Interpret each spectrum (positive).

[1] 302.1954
strong (>30%): 85.0286 [C4H5O2+] 302.1954 [precursor]
medium (5-30%): 60.0813 [C3H10N+] 81.0701 [C6H9+] 84.0446 [C4H6NO+] 95.0856 [C7H11+] 102.0914 [C5H12NO+] 103.0390 [C4H7O3+] 109.0649 [C7H9O+] 123.0805 [C8H11O+] 129.0659 130.0500 [C5H8NO3+] 137.0598 [C8H9O2+] 141.0911 [C8H13O2+] 147.0765 154.0864 [C8H12NO2+] 172.0969 [C8H14NO3+] 225.1123 [C12H17O4+ (C3H11NO lost)]
weak (<5%): 57.0340 [C3H5O+] 123.1168 [C9H15+] 138.0632 144.1021 [C7H14NO2+]
-> [M+H]+ of CAR 8:1;O, C15H27NO5 (rule-based lipid annotation). RT 1.4 min.

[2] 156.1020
strong (>30%): 57.0340 [C3H5O+ (C5H9NO lost)] 57.0704 [C4H9+ (C4H5NO2 lost)] 81.0701 [C6H9+ (C2H5NO2 lost)] 85.0650 [C5H9O+ (C3H5NO lost)] 93.0700 [C7H9+ (CH5NO2 lost)] 97.0650 [C6H9O+ (C2H5NO lost)] 109.0650 [C7H9O+ (CH5NO lost)] 110.0711 111.0442 [C6H7O2+ (C2H7N lost)] 111.0806 [C7H11O+ (CH3NO lost)] 137.0235 138.0915 [C8H12NO+ (H2O lost)] 139.0756 [C8H11O2+ (NH3 lost)] 156.1022 [precursor]
medium (5-30%): 69.0703 [C5H9+ (C3H5NO2 lost)] 72.0447 [C3H6NO+ (C5H8O lost)] 86.0966 [C5H12N+ (C3H2O2 lost)] 95.0493 [C6H7O+ (C2H7NO lost)] 95.0857 [C7H11+ (CH3NO2 lost)] 112.0758 [C6H10NO+ (C2H4O lost)] 114.0915 [C6H12NO+ (C2H2O lost)] 137.0598
-> Ion formula C8H14NO2+; adduct and structure open. RT 1.2 min.

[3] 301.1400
strong (>30%): 84.0446 [C4H6NO+] 85.0286 [C4H5O2+] 129.0659 [C5H9N2O2+] 130.0499 [C5H8NO3+] 137.0598 [C8H9O2+] 147.0765 [C5H11N2O3+] 154.0863 [C8H12NO2+]
medium (5-30%): 60.0813 [C3H10N+] 81.0701 [C6H9+] 83.0606 [C4H7N2+] 101.0710 [C4H9N2O+] 102.0550 [C4H8NO2+] 109.0648 [C7H9O+] 113.0597 [C6H9O2+] 127.0754 [C7H11O2+] 172.0969 [C8H14NO3+] 238.1074 [C12H16NO4+ (CH5NO2 lost)] 265.1183 [C13H17N2O4+ (2 H2O lost)] 283.1289 [C13H19N2O5+ (H2O lost)]
weak (<5%): 93.0700 [C7H9+] 95.0855 [C7H11+] 266.1010
-> C13H21N2O6+; most likely C13H20N2O6 as [M+H]+. No structure assigned. Class: Carboxylic acids and derivatives. RT 1.4 min.

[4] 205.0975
strong (>30%): 146.0601 [C9H8NO+ (C2H5NO lost)] 188.0707 [C11H10NO2+ (NH3 lost)]
medium (5-30%): 118.0651 [C8H8N+ (C3H5NO2 lost)] 144.0809 [C10H10N+ (CH3NO2 lost)] 159.0919 [C10H11N2+ (CH2O2 lost)] 178.0500
weak (<5%): 69.0339 132.0808 [C9H10N+ (C2H3NO2 lost)] 160.0759 [C10H10NO+ (CH3NO lost)] 170.0602 [C11H8NO+ (H2O + NH3 lost)] 189.0740
-> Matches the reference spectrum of Tryptophan. Formula C11H12N2O2, ion [M+H]+, structure NC(Cc1c[nH]c2ccccc12)C(=O)O. The spectrum does not separate it from O=C(O)CNCc1c[nH]c2ccccc12. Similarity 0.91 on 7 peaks. RT 1.3 min.

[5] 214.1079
strong (>30%): 76.0396 [C2H6NO2+] 93.0700 [C7H9+] 97.0649 [C6H9O+] 111.0805 [C7H11O+] 134.0602 [C8H8NO+ (C2H8O3 lost)] 151.0755 [C9H11O2+ (CH5NO2 lost)] 155.0704 [C8H11O3+ (C2H5NO lost)] 168.1020 [C9H14NO2+ (CH2O2 lost)] 172.0970 [C8H14NO3+ (C2H2O lost)]
medium (5-30%): 69.0703 [C5H9+] 72.0811 [C4H10N+] 83.0858 [C6H11+] 95.0856 [C7H11+] 123.0804 [C8H11O+ (C2H5NO3 lost)] 137.0598 [C8H9O2+ (C2H7NO2 lost)] 139.0754 [C8H11O2+ (C2H5NO2 lost)] 150.0075 157.0860 [C8H13O3+ (C2H3NO lost)] 175.0967 [C8H15O4+ (C2HN lost)] 179.0705 [C10H11O3+ (H2O + NH3 lost)] 196.0966 [C10H14NO3+ (H2O lost)] 214.1074 [precursor]
-> C10H16NO4+; most likely C10H15NO4 as [M+H]+. No structure assigned. Class: Carboxylic acids and derivatives. RT 1.3 min.

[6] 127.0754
strong (>30%): 67.0546 [C5H7+ (C2H4O2 lost)] 81.0701 [C6H9+ (CH2O2 lost)] 85.0650 [C5H9O+ (C2H2O lost)] 99.0442 [C5H7O2+ (C2H4 lost)]
medium (5-30%): 71.0495 [C4H7O+ (C3H4O lost)] 79.0545 [C6H7+ (CH4O2 lost)] 81.0338 [C5H5O+ (C2H6O lost)] 109.0286 109.0649 [C7H9O+ (H2O lost)] 127.0754 [precursor]
weak (<5%): 55.0548 57.0340 [C3H5O+ (C4H6O lost)] 57.0704 82.0655 82.0734 85.0286 86.0683
-> Ion formula C7H11O2+; adduct and structure open. RT 1.3 min.

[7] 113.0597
strong (>30%): 71.0495 [C4H7O+ (C2H2O lost)]
medium (5-30%): 67.0546 [C5H7+ (CH2O2 lost)] 95.0492 [C6H7O+ (H2O lost)] 113.0598 [precursor]
weak (<5%): 86.0715
-> Ion formula C6H9O2+; adduct and structure open. RT 1.5 min.

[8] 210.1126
strong (>30%): 210.1125 [precursor]
medium (5-30%): 82.0653 [C5H8N+] 100.0758 [C5H10NO+] 105.0336 [C7H5O+] 123.0441 [C7H7O2+ (C4H9NO lost)] 125.0710 126.0663 135.0442 [C8H7O2+ (C3H9NO lost)] 140.1071 [C8H14NO+ (C3H2O2 lost)] 149.0599 [C9H9O2+ (C2H7NO lost)] 152.0707 [C8H10NO2+ (C3H6O lost)] 154.0612 163.0584 164.1070 [C10H14NO+ (CH2O2 lost)] 168.1021 [C9H14NO2+ (C2H2O lost)] 182.1177 [C10H16NO2+ (CO lost)] 192.1018 [C11H14NO2+ (H2O lost)] 196.0593
weak (<5%): 131.0492 [C9H7O+ (C2H9NO2 lost)] 138.1278 [C9H16N+ (C2O3 lost)] 151.0754 [C9H11O2+ (C2H5NO lost)] 193.0974
-> Ion formula C11H16NO3+; adduct and structure open. RT 1.4 min.

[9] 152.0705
strong (>30%): 110.0601 [C6H8NO+ (C2H2O lost)] 152.0707 [precursor]
medium (5-30%): 134.0601 [C8H8NO+ (H2O lost)]
weak (<5%): 93.0700 [C7H9+ (CHNO2 lost)] 107.0492 107.0856 111.0634
-> Ion formula C8H10NO2+; adduct and structure open. RT 1.3 min.

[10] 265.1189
strong (>30%): 130.0500 [C5H8NO3+ (piece *C(CCC(N)=O)C(=O)O)]
medium (5-30%): 84.0446 [C4H6NO+] 91.0543 [C7H7+ benzyl/tropylium] 129.0659 [C5H9N2O2+] 131.0452 136.0758 [C8H10NO+ (piece *NC(=O)Cc1ccccc1)] 147.0765 [C5H11N2O3+ (piece *NC(CCC(N)=O)C(=O)O)]
weak (<5%): 83.0606 [C4H7N2+] 85.0398 101.0710 [C4H9N2O+] 132.0445 247.0868
-> [M+H]+ of Phenylacetylglutamine (C13H16N2O4); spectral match. NC(=O)CCC(NC(=O)Cc1ccccc1)C(=O)O Regioisomers cannot be ruled out by MS2. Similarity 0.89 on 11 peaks. RT 1.3 min.

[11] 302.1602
strong (>30%): 85.0286 [C4H5O2+] 113.0598 [C6H9O2+] 302.1596 [precursor]
medium (5-30%): 60.0813 [C3H10N+] 71.0495 [C4H7O+] 81.0701 [C6H9+] 84.0446 [C4H6NO+] 109.0649 [C7H9O+] 123.0441 [C7H7O2+] 129.0658 130.0499 [C5H8NO3+] 137.0598 [C8H9O2+] 141.0546 [C7H9O3+] 144.1019 [C7H14NO2+] 147.0765 154.0863 [C8H12NO2+] 159.0654 [C7H11O4+] 172.0969 [C8H14NO3+] 197.0809 [C10H13O4+] 225.0760 [C11H13O5+ (C3H11NO lost)] 243.0864 [C11H15O6+ (C3H9N lost)]
weak (<5%): 127.0754 [C7H11O2+]
-> [M+H]+ of CAR 7:2;O2, C14H23NO6 (rule-based lipid annotation). Only the carbons, unsaturation and extra oxygens of the chain are known. RT 1.3 min.

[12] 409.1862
strong (>30%): 188.0707 [C11H10NO2+]
medium (5-30%): 129.1023 [C6H13N2O+] 146.0602 [C9H8NO+] 205.0974 [C11H13N2O2+]
weak (<5%): 144.0809 189.0741
-> Ion formula C22H25N4O4+; adduct and structure open. Class: Indoles and derivatives. RT 1.4 min.
Structure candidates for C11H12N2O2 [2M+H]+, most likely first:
  30% Tryptophan, NC(Cc1c[nH]c2ccccc12)C(=O)O
  70% not listed

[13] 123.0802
strong (>30%): 67.0546 [C5H7+ (C3H4O lost)] 79.0545 [C6H7+ (C2H4O lost)] 81.0701 [C6H9+ (C2H2O lost)] 95.0492 [C6H7O+ (C2H4 lost)] 95.0857 [C7H11+ (CO lost)] 105.0336 105.0700 [C8H9+ (H2O lost)] 123.0806 [precursor]
medium (5-30%): 55.0548 [C4H7+ (C4H4O lost)] 79.0181 [C5H3O+ (C3H8 lost)] 80.0578 82.0654 88.0233 93.0701 [C7H9+ (CH2O lost)] 106.0369 106.0732
weak (<5%): 55.0184 [C3H3O+ (C5H8 lost)] 56.9653 76.0219 96.0445
-> Ion formula C8H11O+; adduct and structure open. May be an in-source fragment. RT 1.4 min.

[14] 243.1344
strong (>30%): 85.0286 [C4H5O2+] 130.0500 [C5H8NO3+]
medium (5-30%): 69.0703 [C5H9+] 83.0494 [C5H7O+] 83.0606 [C4H7N2+] 84.0446 [C4H6NO+] 97.0649 [C6H9O+] 101.0710 [C4H9N2O+] 114.0914 [C6H12NO+] 129.0659 [C5H9N2O2+] 147.0765 [C5H11N2O3+ (C6H8O lost)] 185.0810 [C9H13O4+ (C2H6N2 lost)] 226.1076 [C11H16NO4+ (NH3 lost)] 243.1344 [precursor]
-> Ion formula C11H19N2O4+; adduct and structure open. RT 1.4 min.

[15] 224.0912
strong (>30%): 60.0449 [C2H6NO+] 88.0394 [C3H6NO2+] 91.0543 [C7H7+] 106.0499 [C3H8NO3+]
medium (5-30%): 206.0813 [C11H12NO3+ (H2O lost)]
weak (<5%): 113.0597 [C6H9O2+] 149.0599 [C9H9O2+ (C2H5NO2 lost)] 163.0870
-> Ion formula C11H14NO4+; adduct and structure open. Class: Carboxylic acids and derivatives. May be an in-source fragment. RT 1.4 min.

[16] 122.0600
strong (>30%): 79.0545 [C6H7+ (HNCO lost)] 95.0492 [C6H7O+ (HCN lost)] 105.0336 [C7H5O+ (NH3 lost)] 122.0601 [precursor]
medium (5-30%): 56.9653 58.9955 67.0546 [C5H7+ (C2HNO lost)] 76.0219 79.0181 [C5H3O+ (C2H5N lost)] 81.0701 88.0232 93.0700 95.0856 105.0699
weak (<5%): 55.0548 80.0578 86.9901 91.0543 94.0653 105.0008 106.0369
-> Ion formula C7H8NO+; adduct and structure open. RT 1.3 min.

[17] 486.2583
strong (>30%): 84.0810 [C5H10N+] 129.1023 [C6H13N2O+] 486.2563 [precursor]
medium (5-30%): 84.0446 [C4H6NO+] 240.1345 [C11H18N3O3+] 246.1811 [C11H24N3O3+] 387.1876 [C16H27N4O7+ (C5H9NO lost)]
weak (<5%): 120.0810 147.1128 [C6H15N2O2+] 188.0709 195.0765 229.1549 281.1133
-> Ion formula C21H36N5O8+; adduct and structure open. RT 1.4 min.

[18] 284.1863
strong (>30%): 85.0286 [C4H5O2+] 91.0543 [C7H7+] 284.1855 [precursor]
medium (5-30%): 60.0813 [C3H10N+] 81.0701 [C6H9+] 84.0446 [C4H6NO+] 84.0810 [C5H10N+] 95.0856 [C7H11+] 102.0551 [C4H8NO2+] 109.0651 [C7H9O+] 110.0714 121.0648 [C8H9O+] 123.0806 [C8H11O+] 130.0500 [C5H8NO3+] 137.0598 [C8H9O2+] 147.0763 154.0863 [C8H12NO2+] 156.0770 225.1119 [C12H17O4+ (C3H9N lost)] 259.0752 277.0857
weak (<5%): 238.1200
-> Lipid: CAR 8:2 (C15H25NO4, [M+H]+). RT 1.5 min.

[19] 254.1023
strong (>30%): 105.0336 [C7H5O+] 191.0703 [C11H11O3+ (CH5NO2 lost)] 195.0652 [C10H11O4+ (C2H5NO lost)] 208.0970 [C11H14NO3+ (CH2O2 lost)] 209.0964 237.0757 [C12H13O5+ (NH3 lost)]
medium (5-30%): 60.0449 [C2H6NO+] 114.0664 119.0493 [C8H7O+] 120.0808 [C8H10N+] 123.0442 [C7H7O2+] 135.0680 [C8H9NO+•] 136.0759 [C8H10NO+] 137.0599 [C8H9O2+] 145.0649 [C10H9O+] 162.0913 [C10H12NO+ (C2H4O4 lost)] 163.0755 [C10H11O2+ (C2H5NO3 lost)] 165.0550 [C9H9O3+ (C3H7NO2 lost)] 166.0865 [C9H12NO2+ (C3H4O3 lost)] 174.0529 177.0549 [C10H9O3+ (C2H7NO2 lost)] 254.1019 [precursor]
-> C12H16NO5+; most likely C12H15NO5 as [M+H]+. No structure assigned. RT 1.5 min.

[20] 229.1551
strong (>30%): 86.0966 [C5H12N+] 116.0707 [C5H10NO2+]
medium (5-30%): 69.0703 [C5H9+] 70.0655 [C4H8N+] 81.0701 109.0649 137.0598 166.0864 184.0970 210.1126 229.1551 [precursor]
weak (<5%): 76.0396 83.0493 100.0758 127.0754 138.0914 155.1180 183.1126 [C9H15N2O2+ (C2H6O lost)] 211.1163 212.0377 212.0918
-> Tentative: H-Ile-Pro-OH (C11H20N2O3, [M+H]+), CCC(C)C(N)C(=O)N1CCCC1C(=O)O, or a close isomer. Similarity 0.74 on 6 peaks. RT 1.4 min.

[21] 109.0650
strong (>30%): 67.0547 [C5H7+ (C2H2O lost)] 79.0545 [C6H7+ (CH2O lost)] 81.0701 [C6H9+ (CO lost)] 87.0042 109.0649 [precursor]
medium (5-30%): 53.0392 [C4H5+ (C3H4O lost)] 65.0391 [C5H5+ (C2H4O lost)] 80.0579 81.0338 [C5H5O+ (C2H4 lost)] 91.0543 [C7H7+ (H2O lost)] 92.0494 94.0413 [C6H6O+•] 96.0095 107.0494
weak (<5%): 55.0548 80.0497 86.0064 96.0525
-> Ion formula C7H9O+; adduct and structure open. RT 1.4 min.

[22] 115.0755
strong (>30%): 69.0703 [C5H9+ (CH2O2 lost)]
medium (5-30%): 73.0651 [C4H9O+ (C2H2O lost)] 97.0649 [C6H9O+ (H2O lost)] 115.0758 [precursor]
weak (<5%): 55.0548
-> Ion formula C6H11O2+; adduct and structure open. RT 1.2 min.

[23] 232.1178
strong (>30%): 57.0704 [C4H9+] 85.0286 [C4H5O2+] 130.0500 [C5H8NO3+] 148.0605 [C5H10NO4+ (C5H8O lost)] 152.0707 [C8H10NO2+ (C2H8O3 lost)] 154.0863 [C8H12NO2+ (C2H6O3 lost)]
medium (5-30%): 60.0812 [C3H10N+] 72.0811 [C4H10N+] 79.0545 [C6H7+] 83.0494 [C5H7O+] 84.0446 [C4H6NO+] 85.0649 [C5H9O+] 86.0966 [C5H12N+] 100.0758 [C5H10NO+] 102.0550 [C4H8NO2+] 107.0492 [C7H7O+] 110.0602 [C6H8NO+] 135.0441 [C8H7O2+ (C2H11NO3 lost)] 168.1020 [C9H14NO2+ (CH2O2 + H2O lost)] 172.0969 [C8H14NO3+ (C2H4O2 lost)] 173.0810 [C8H13O4+ (C2H5NO lost)] 175.0966 [C8H15O4+ (C2H3NO lost)]
-> C10H18NO5+; most likely C10H17NO5 as [M+H]+. No structure assigned. Class: Carboxylic acids and derivatives. RT 1.4 min.
Structure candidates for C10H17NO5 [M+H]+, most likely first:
  10% CC(C)CC(=O)NC(CCC(=O)O)C(=O)O
  3% 2-(2-methylbutanoylamino)pentanedioic acid, CCC(C)C(=O)NC(CCC(=O)O)C(=O)O
  87% not listed

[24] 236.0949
strong (>30%): 75.0266 [C3H7S+] 130.0500 [C5H8NO3+] 131.0527 [C6H11OS+] 152.0708 [C8H10NO2+ (CH8O2S lost)] 177.0580 [C7H13O3S+ (C2H5NO lost)]
medium (5-30%): 55.0548 [C4H7+] 69.0703 [C5H9+] 84.0446 [C4H6NO+] 85.0286 [C4H5O2+] 88.0398 [C3H6NO2+] 105.0006 [C3H5O2S+] 109.0285 [C6H5O2+] 115.0755 [C6H11O2+] 122.0271 [C3H8NO2S+] 135.0806 [C9H11O+] 148.1122 175.1233 190.1225 194.0844 [C7H16NO3S+ (C2H2O lost)] 200.0741 [C9H14NO2S+ (2 H2O lost)] 218.0844 [C9H16NO3S+ (H2O lost)] 236.0938 [precursor]
-> C9H18NO4S+; most likely C9H17NO4S as [M+H]+. No structure assigned. Class: Carboxylic acids and derivatives. RT 1.3 min.
Structure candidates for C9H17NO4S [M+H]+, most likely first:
  5% 2-acetamido-3-(4-hydroxybutan-2-ylsulfanyl)propanoic acid, CC(=O)NC(CSC(C)CCO)C(=O)O
  5% N-acetyl-S-(3-hydroxypropyl-1-methyl)-cysteine, CC(=O)NC(CSCCCCO)C(=O)O
  90% not listed

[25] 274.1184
strong (>30%): 110.0713 [C5H8N3+ histidine immonium] 156.0770 [C6H10N3O2+ (piece *NC(Cc1cnc[nH]1)C(=O)O)]
medium (5-30%): 91.0543 [C7H7+ benzyl/tropylium] 113.0597 228.1133 [C13H14N3O+ (CH2O2 lost)] 274.1185 [precursor]
weak (<5%): 85.0286 95.0604 [C5H7N2+] 256.1080 [C14H14N3O2+ (H2O lost)]
-> Level 2: C14H15N3O3 | [M+H]+ | O=C(Cc1ccccc1)NC(Cc1cnc[nH]1)C(=O)O. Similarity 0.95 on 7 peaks. RT 1.3 min.

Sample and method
Organism: Homo sapiens
Instrument: Q Exactive
Material: urine
Method: C18 positive ESI, Q Exactive
Extract: methanol
Clinical group: healthy
Dataset: Amerindians UrbanizationGradient
MassIVE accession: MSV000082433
